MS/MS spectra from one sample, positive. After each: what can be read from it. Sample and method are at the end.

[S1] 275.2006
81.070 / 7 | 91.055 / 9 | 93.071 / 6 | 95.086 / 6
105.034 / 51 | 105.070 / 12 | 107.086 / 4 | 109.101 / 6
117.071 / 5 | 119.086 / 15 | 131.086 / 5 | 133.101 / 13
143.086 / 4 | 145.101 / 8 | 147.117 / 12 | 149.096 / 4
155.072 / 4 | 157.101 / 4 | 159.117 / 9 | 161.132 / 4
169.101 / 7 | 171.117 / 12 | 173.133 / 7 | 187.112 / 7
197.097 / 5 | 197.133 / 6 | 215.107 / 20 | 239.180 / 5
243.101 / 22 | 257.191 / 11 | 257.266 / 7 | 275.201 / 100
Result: Composition C18H27O2+; not identified further. Likely class: Fatty Acyls. (p = 1.00). Retention time: 9.5 min.
Annotated peaks: 275.201 precursor; 257.191 C18H25O+ loss of H2O; 239.180 C18H23+ loss of 2 H2O; 197.133 C15H17+ loss of C3H10O2; 187.112 C13H15O+ loss of C5H12O; 173.133 C13H17+; 171.117 C13H15+; 161.132 C12H17+; 159.117 C12H15+; 157.101 C12H13+; 149.096 C10H13O+; 147.117 C11H15+; 145.101 C11H13+; 143.086 C11H11+; 133.101 C10H13+; 131.086 C10H11+; 119.086 C9H11+; 117.071 C9H9+; 109.101 C8H13+; 107.086 C8H11+; 105.070 C8H9+; 105.034 C7H5O+; 95.086 C7H11+; 93.071 C7H9+; 91.055 C7H7+; 81.070 C6H9+

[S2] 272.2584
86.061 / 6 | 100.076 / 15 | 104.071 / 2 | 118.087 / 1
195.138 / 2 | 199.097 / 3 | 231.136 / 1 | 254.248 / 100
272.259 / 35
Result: Ion C16H34NO2+, likely [M+H]+ of C16H33NO2; structure open. (p = 0.80). Retention time: 9.1 min.
Structure candidates for C16H33NO2 [M+H]+, most likely first: CCCCCCCCCCCCN1CCOC(O)C1 (in silico) (11%); none of these (89%)
Annotated peaks: 272.259 precursor; 254.248 C16H32NO+ loss of H2O; 100.076 C5H10NO+; 86.061 C4H8NO+

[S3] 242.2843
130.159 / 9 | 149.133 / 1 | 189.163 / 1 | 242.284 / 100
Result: Composition C16H36N+; not identified further. (p = 1.00). Retention time: 9.4 min.
Annotated peaks: 242.284 precursor; 130.159 C8H20N+

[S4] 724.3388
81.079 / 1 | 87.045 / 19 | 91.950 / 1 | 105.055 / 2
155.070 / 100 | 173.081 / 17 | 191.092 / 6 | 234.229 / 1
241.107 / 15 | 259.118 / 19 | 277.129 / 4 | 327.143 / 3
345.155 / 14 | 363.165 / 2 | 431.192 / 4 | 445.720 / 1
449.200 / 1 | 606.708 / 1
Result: Ion C32H54NO17+, likely [M+NH4]+ of C32H50O17; structure open. (p = 1.00). Retention time: 9.4 min.
Structure candidates for C32H50O17 [M+NH4]+, most likely first: CC(O)CC(=O)OC(C)CC(=O)OC(C)CC(=O)OC(C)CC(=O)OC(C)CC(=O)OC(C)CC(=O)OC(C)CC(=O)OC(C)CC(=O)O (in silico) (24%); none of these (76%)
Annotated peaks: 431.192 C20H31O10+; 345.155 C16H25O8+; 259.118 C12H19O6+; 241.107 C12H17O5+; 191.092 C8H15O5+; 173.081 C8H13O4+; 155.070 C8H11O3+; 87.045 C4H7O2+

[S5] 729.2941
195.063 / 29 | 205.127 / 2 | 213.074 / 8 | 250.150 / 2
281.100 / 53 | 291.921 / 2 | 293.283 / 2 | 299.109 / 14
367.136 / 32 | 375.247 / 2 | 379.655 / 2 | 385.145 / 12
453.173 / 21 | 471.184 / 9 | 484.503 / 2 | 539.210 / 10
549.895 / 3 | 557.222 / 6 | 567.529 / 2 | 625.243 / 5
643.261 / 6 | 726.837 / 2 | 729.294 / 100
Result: Ion C32H50NaO17+, likely [M+Na]+ of C32H50O17; structure open. Likely class: Carboxylic acids and derivatives. (p = 0.99). Retention time: 9.4 min.
Structure candidates for C32H50O17 [M+Na]+, most likely first: CC(O)CC(=O)OC(C)CC(=O)OC(C)CC(=O)OC(C)CC(=O)OC(C)CC(=O)OC(C)CC(=O)OC(C)CC(=O)OC(C)CC(=O)O (in silico) (23%); none of these (77%)
Annotated peaks: 729.294 precursor; 539.210 C24H36NaO12+; 471.184 C20H32NaO11+; 453.173 C20H30NaO10+; 385.145 C25H21O4+; 367.136 C16H24NaO8+; 293.283 C18H38NaO+; 281.100 C12H18NaO6+; 213.074 C8H14NaO5+; 195.063 C8H12NaO4+

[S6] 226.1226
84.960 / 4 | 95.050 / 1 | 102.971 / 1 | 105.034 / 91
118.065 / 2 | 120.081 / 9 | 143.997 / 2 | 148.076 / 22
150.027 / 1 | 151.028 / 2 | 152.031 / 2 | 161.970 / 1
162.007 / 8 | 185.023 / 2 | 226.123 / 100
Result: Ion C15H16NO+, likely [M+H]+ of C15H15NO; structure open. (p = 0.99). Retention time: 8.9 min.
Annotated peaks: 226.123 precursor; 148.076 C9H10NO+ loss of C6H6; 120.081 C8H10N+; 105.034 C7H5O+

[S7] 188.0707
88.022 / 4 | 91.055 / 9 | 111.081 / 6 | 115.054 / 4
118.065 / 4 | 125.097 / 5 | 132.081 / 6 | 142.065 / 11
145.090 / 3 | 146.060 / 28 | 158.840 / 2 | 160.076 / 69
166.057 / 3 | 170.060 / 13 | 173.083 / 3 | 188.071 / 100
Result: Composition C11H10NO2+; not identified further. (p = 1.00). Retention time: 9.2 min.
Annotated peaks: 188.071 precursor; 170.060 C11H8NO+ loss of H2O; 160.076 C10H10NO+ loss of CO; 146.060 C9H8NO+ loss of C2H2O; 142.065 C10H8N+ loss of CH2O2; 132.081 C9H10N+ loss of C2O2; 118.065 C8H8N+ loss of C3H2O2; 115.054 C9H7+ loss of C2H3NO2; 91.055 C7H7+ loss of C4H3NO2

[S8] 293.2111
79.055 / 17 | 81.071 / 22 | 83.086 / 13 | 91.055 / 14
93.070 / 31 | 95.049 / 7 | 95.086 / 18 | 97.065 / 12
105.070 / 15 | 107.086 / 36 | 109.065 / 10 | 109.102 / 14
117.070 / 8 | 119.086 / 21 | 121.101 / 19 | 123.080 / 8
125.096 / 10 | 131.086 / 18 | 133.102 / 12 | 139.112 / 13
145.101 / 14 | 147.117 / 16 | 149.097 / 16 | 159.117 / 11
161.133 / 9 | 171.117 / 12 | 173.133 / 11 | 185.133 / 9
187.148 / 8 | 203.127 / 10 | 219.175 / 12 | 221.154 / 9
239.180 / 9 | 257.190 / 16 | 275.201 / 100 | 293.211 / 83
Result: Composition C18H29O3+; not identified further. (p = 0.99). Retention time: 9.5 min.
Annotated peaks: 293.211 precursor; 275.201 C18H27O2+ loss of H2O; 257.190 C18H25O+ loss of 2 H2O; 239.180 C18H23+ loss of 3 H2O; 221.154 C14H21O2+ loss of C4H8O; 219.175 C15H23O+ loss of C3H6O2; 187.148 C14H19+; 173.133 C13H17+; 161.133 C12H17+; 159.117 C12H15+; 149.097 C10H13O+; 147.117 C11H15+; 145.101 C11H13+; 139.112 C9H15O+; 133.102 C10H13+; 131.086 C10H11+; 125.096 C8H13O+; 123.080 C8H11O+; 121.101 C9H13+; 119.086 C9H11+; 117.070 C9H9+; 109.102 C8H13+; 109.065 C7H9O+; 107.086 C8H11+; 105.070 C8H9+; 97.065 C6H9O+; 95.086 C7H11+; 95.049 C6H7O+; 93.070 C7H9+; 91.055 C7H7+; 83.086 C6H11+; 81.071 C6H9+; 79.055 C6H7+

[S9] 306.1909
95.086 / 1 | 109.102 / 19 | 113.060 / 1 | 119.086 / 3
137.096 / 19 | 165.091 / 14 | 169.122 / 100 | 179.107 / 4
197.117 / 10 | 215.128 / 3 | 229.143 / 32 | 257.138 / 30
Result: Composition C14H28NO6+; not identified further. (p = 1.00). Retention time: 8.8 min.
Annotated peaks: 257.138 C13H21O5+ loss of CH7NO; 229.143 C12H21O4+ loss of C2H7NO2; 197.117 C11H17O3+; 179.107 C11H15O2+; 169.122 C10H17O2+; 165.091 C10H13O2+; 137.096 C9H13O+; 109.102 C8H13+

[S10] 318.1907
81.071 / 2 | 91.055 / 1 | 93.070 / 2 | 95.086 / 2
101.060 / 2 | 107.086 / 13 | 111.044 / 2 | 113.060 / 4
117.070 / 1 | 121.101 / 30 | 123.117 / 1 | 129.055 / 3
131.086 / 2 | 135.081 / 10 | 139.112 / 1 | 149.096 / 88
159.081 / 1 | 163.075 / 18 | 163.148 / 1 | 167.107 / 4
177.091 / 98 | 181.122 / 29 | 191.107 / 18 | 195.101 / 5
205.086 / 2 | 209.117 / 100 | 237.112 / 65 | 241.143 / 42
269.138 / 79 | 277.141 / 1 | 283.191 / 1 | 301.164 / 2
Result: Ion C15H28NO6+, likely [M+NH4]+ of C15H24O6; structure open. (p = 1.00). Retention time: 9.4 min.
Annotated peaks: 269.138 C14H21O5+ loss of CH7NO; 241.143 C13H21O4+ loss of C2H7NO2; 237.112 C13H17O4+ loss of C2H11NO2; 209.117 C12H17O3+; 191.107 C12H15O2+; 181.122 C11H17O2+; 163.075 C10H11O2+; 149.096 C10H13O+; 135.081 C9H11O+; 121.101 C9H13+; 113.060 C6H9O2+; 107.086 C8H11+

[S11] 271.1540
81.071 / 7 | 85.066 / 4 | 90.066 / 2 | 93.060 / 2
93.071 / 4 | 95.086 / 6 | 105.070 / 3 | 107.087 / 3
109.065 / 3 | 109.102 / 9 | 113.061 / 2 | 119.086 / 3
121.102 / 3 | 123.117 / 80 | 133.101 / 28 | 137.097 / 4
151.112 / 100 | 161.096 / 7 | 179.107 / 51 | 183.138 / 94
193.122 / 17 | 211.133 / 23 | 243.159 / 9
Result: Ion C14H23O5+, likely [M+H]+ of C14H22O5; structure open. (p = 0.93). Retention time: 9.4 min.
Annotated peaks: 243.159 C13H23O4+ loss of CO; 211.133 C12H19O3+ loss of C2H4O2; 193.122 C12H17O2+ loss of C2H6O3; 183.138 C11H19O2+ loss of C3H4O3; 179.107 C11H15O2+ loss of C3H8O3; 161.096 C11H13O+; 151.112 C10H15O+; 137.097 C9H13O+; 133.101 C10H13+; 123.117 C9H15+; 109.102 C8H13+; 95.086 C7H11+; 85.066 C5H9O+; 81.071 C6H9+

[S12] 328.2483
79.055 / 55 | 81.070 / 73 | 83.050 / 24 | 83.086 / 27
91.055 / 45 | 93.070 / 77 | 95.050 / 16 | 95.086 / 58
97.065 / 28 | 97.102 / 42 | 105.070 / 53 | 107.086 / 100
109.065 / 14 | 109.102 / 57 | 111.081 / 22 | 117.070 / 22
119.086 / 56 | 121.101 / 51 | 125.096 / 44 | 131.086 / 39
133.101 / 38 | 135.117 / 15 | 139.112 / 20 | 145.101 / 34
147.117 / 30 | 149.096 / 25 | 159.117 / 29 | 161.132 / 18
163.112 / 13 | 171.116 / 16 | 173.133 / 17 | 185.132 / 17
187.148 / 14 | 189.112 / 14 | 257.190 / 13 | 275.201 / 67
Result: Composition C18H34NO4+; not identified further. (p = 1.00). Retention time: 9.5 min.
Annotated peaks: 275.201 C18H27O2+ loss of 2 H2O + NH3; 257.190 C18H25O+ loss of H9NO3; 189.112 C9H17O4+; 173.133 C13H17+; 171.116 C13H15+; 163.112 C11H15O+; 161.132 C12H17+; 159.117 C12H15+; 149.096 C10H13O+; 147.117 C11H15+; 145.101 C11H13+; 139.112 C9H15O+; 135.117 C10H15+; 133.101 C10H13+; 131.086 C10H11+; 125.096 C8H13O+; 121.101 C9H13+; 119.086 C9H11+; 117.070 C9H9+; 111.081 C7H11O+; 109.102 C8H13+; 109.065 C7H9O+; 107.086 C8H11+; 105.070 C8H9+; 97.102 C7H13+; 97.065 C6H9O+; 95.086 C7H11+; 95.050 C6H7O+; 93.070 C7H9+; 91.055 C7H7+; 83.086 C6H11+; 83.050 C5H7O+; 81.070 C6H9+; 79.055 C6H7+

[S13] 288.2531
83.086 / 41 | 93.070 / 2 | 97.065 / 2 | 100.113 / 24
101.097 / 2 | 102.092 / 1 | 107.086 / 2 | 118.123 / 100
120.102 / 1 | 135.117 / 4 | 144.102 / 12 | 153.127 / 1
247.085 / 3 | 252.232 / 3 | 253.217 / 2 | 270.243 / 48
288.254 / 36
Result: Ion C16H34NO3+, likely [M+H]+ of C16H33NO3; structure open. (p = 1.00). Retention time: 8.9 min.
Annotated peaks: 288.254 precursor; 270.243 C16H32NO2+ loss of H2O; 144.102 C7H14NO2+; 118.123 C6H16NO+; 100.113 C6H14N+; 83.086 C6H11+

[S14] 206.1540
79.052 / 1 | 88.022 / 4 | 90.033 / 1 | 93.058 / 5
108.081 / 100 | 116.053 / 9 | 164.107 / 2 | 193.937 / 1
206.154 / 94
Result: Ion C13H20NO+, likely [M+H]+ of C13H19NO; structure open. (p = 1.00). Retention time: 8.9 min.
Structure candidates for C13H19NO [M+H]+, most likely first: 3-methyl-N-(4-methylphenyl)pentanamide, CCC(C)CC(=O)Nc1ccc(C)cc1 (35%); 2,3-dimethyl-N-(4-methylphenyl)butanamide, Cc1ccc(NC(=O)C(C)C(C)C)cc1 (11%); N-(4-methylphenyl)hexanamide, CCCCCC(=O)Nc1ccc(C)cc1 (8%); CCCCc1ccc(NC(C)=O)c(C)c1 (4%); 4-methyl-N-(4-methylphenyl)pentanamide, Cc1ccc(NC(=O)CCC(C)C)cc1 (3%); none of these (39%)
Annotated peaks: 206.154 precursor; 108.081 C7H10N+ loss of C6H10O

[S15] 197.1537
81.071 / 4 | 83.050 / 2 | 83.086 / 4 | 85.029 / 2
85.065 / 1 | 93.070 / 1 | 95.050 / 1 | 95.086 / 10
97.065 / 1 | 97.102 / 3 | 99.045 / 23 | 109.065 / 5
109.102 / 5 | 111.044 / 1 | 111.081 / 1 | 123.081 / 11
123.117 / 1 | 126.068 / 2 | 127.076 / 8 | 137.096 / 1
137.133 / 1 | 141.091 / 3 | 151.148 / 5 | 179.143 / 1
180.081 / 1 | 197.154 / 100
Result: Ion C12H21O2+, likely [M+H]+ of C12H20O2; structure open. (p = 0.96). Retention time: 9.6 min.
Structure candidates for C12H20O2 [M+H]+, most likely first: 3,4,5-Trimethyl-5-pentyl-5H-furan-2-one, CCCCCC1(C)OC(=O)C(C)=C1C (9%); 2-hexyl-2,5-dimethylfuran-3-one, CCCCCCC1(C)OC(C)=CC1=O (4%); 4-hexyl-5,5-dimethylfuran-2-one, CCCCCCC1=CC(=O)OC1(C)C (3%); none of these (84%)
Annotated peaks: 197.154 precursor; 179.143 C12H19O+ loss of H2O; 151.148 C11H19+ loss of CH2O2; 141.091 C8H13O2+ loss of C4H8; 137.096 C9H13O+ loss of C3H8O; 127.076 C7H11O2+ loss of C5H10; 123.117 C9H15+ loss of C3H6O2; 123.081 C8H11O+ loss of C4H10O; 109.102 C8H13+ loss of C4H8O2; 109.065 C7H9O+ loss of C5H12O; 99.045 C5H7O2+ loss of C7H14; 97.102 C7H13+; 95.086 C7H11+; 95.050 C6H7O+; 85.065 C5H9O+; 85.029 C4H5O2+; 83.086 C6H11+; 83.050 C5H7O+; 81.071 C6H9+

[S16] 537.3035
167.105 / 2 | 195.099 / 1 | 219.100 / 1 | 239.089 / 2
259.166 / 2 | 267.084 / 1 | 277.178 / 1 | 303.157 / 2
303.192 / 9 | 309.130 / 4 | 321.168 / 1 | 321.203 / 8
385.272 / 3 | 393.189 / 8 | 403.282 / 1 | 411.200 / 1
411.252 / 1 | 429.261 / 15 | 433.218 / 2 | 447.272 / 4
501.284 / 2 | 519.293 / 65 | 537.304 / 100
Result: Ion C27H46NaO9+, likely [M+Na]+ of C27H46O9; structure open. (p = 0.99). Retention time: 9.6 min.
Annotated peaks: 537.304 precursor; 519.293 C27H44NaO8+ loss of H2O; 447.272 C24H40NaO6+ loss of C3H6O3; 429.261 C24H38NaO5+; 393.189 C19H30NaO7+; 385.272 C23H38NaO3+; 309.130 C14H22NaO6+

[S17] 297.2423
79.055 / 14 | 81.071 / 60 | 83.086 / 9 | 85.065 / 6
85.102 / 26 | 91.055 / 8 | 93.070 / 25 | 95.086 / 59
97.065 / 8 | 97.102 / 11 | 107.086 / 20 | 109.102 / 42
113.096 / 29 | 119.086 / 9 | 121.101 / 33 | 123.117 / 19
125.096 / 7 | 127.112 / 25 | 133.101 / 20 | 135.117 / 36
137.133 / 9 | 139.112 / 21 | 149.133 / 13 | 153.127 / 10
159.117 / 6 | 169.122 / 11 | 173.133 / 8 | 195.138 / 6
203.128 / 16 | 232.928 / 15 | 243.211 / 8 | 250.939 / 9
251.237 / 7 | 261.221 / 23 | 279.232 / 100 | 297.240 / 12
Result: Composition C18H33O3+; not identified further. (p = 1.00). Retention time: 8.9 min.
Annotated peaks: 297.240 precursor; 279.232 C18H31O2+ loss of H2O; 261.221 C18H29O+ loss of 2 H2O; 251.237 C17H31O+ loss of CH2O2; 243.211 C18H27+ loss of 3 H2O; 195.138 C12H19O2+; 169.122 C10H17O2+; 159.117 C12H15+; 153.127 C10H17O+; 149.133 C11H17+; 139.112 C9H15O+; 137.133 C10H17+; 135.117 C10H15+; 133.101 C10H13+; 127.112 C8H15O+; 125.096 C8H13O+; 123.117 C9H15+; 121.101 C9H13+; 119.086 C9H11+; 113.096 C7H13O+; 109.102 C8H13+; 107.086 C8H11+; 97.102 C7H13+; 97.065 C6H9O+; 95.086 C7H11+; 93.070 C7H9+; 91.055 C7H7+; 85.102 C6H13+; 85.065 C5H9O+; 83.086 C6H11+; 81.071 C6H9+; 79.055 C6H7+

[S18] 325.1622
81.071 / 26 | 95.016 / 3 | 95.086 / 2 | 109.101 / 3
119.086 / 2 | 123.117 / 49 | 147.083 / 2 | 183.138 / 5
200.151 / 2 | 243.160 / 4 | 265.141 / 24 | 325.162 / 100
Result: Ion C15H26NaO6+, likely [M+Na]+ of C15H26O6; structure open. (p = 0.96). Retention time: 9.5 min.
Structure candidates for C15H26O6 [M+Na]+, most likely first: (3,6-diacetyloxy-2,4-dimethylheptyl) acetate, CC(=O)OCC(C)C(OC(C)=O)C(C)CC(C)OC(C)=O (5%); [(3R,4S,6R)-4,6-diacetyloxy-7-methyloctan-3-yl] acetate, CCC(OC(C)=O)C(CC(OC(C)=O)C(C)C)OC(C)=O (4%); CCCCCC(OC(C)=O)C(CCOC(C)=O)OC(C)=O (in silico) (3%); none of these (88%)
Annotated peaks: 325.162 precursor; 265.141 C13H22NaO4+ loss of C2H4O2; 243.160 C13H23O4+ loss of C2H3NaO2; 183.138 C11H19O2+; 123.117 C9H15+; 119.086 C9H11+; 109.101 C8H13+; 95.086 C7H11+; 81.071 C6H9+

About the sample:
Source given for the study: environmental samples
Acquired on: Q Exactive
Method: acidic mobile phase
Material: seawater dissolved organic matter
Setting: surface seawater, pier
Project: 2D-DOM I
